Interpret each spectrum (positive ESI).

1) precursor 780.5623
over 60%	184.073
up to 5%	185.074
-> C44H79NO8P+; most likely C44H78NO8P as [M+H]+. No structure assigned. Likely class: Glycerophospholipids. Elutes at 45.5 min.
Peak formulas, by exact mass: 184.073 C5H15NO4P+

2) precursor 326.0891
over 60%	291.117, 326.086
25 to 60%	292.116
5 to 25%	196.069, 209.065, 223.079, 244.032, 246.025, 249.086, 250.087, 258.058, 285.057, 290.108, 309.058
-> Midazolam, Cc1ncc2n1-c1ccc(Cl)cc1C(c1ccccc1F)=NC2; C18H13ClFN3, [M+H]+. No standard was run. Elutes at 21.2 min.
Peak formulas, by exact mass: 326.086 C18H14ClFN3+ (precursor); 309.058 C18H11ClFN2+ (NH3 lost); 290.108 C18H13FN3+ (HCl lost); 285.057 C16H11ClFN2+ (C2H3N lost); 246.025 C12H6ClFN3+ (C6H8 lost); 244.032 C14H8ClFN+ (C4H6N2 lost)
Candidates for C18H13ClFN3 [M+H]+, with the chance of each: Midazolam, Cc1ncc2n1-c1ccc(Cl)cc1C(c1ccccc1F)=NC2, p=100%; not listed, p=0%

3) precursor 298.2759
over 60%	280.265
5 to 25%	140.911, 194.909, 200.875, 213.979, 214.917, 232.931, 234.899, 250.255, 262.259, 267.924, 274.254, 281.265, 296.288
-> Composition C18H36NO2+; not identified further. Elutes at 30.4 min.
Peak formulas, by exact mass: 280.265 C18H34NO+ (H2O lost); 250.255 C17H32N+ (CH4O2 lost)

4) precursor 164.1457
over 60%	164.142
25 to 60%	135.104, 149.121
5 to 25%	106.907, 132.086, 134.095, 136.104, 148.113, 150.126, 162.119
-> C11H18N+; most likely C11H17N as [M+H]+. No structure assigned. Elutes at 46.1 min.
Peak formulas, by exact mass: 164.142 C11H18N+ (precursor); 150.126 C10H16N+ (CH2 lost); 148.113 C10H14N+ (CH4 lost); 134.095 C9H12N+ (C2H6 lost)

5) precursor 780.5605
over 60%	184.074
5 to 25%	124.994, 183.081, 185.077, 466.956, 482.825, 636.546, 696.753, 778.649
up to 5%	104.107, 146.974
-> Lipid PC 36:5 (C44H78NO8P, [M+H]+); chains and positions are not fixed. Elutes at 47.9 min.
Peak formulas, by exact mass: 183.081 C13H11O+; 104.107 C5H14NO+

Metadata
Sample origin: Homo sapiens
Mass spectrometer: maXis
Study design: Metabolomics of human cystic fibrosis lung tissue samples analysed by mass spectrometry.
Material: lung tissue
Method: maXis instrument
Clinical group: cystic fibrosis
Title: CysticFibrosis LungTissue
Accession: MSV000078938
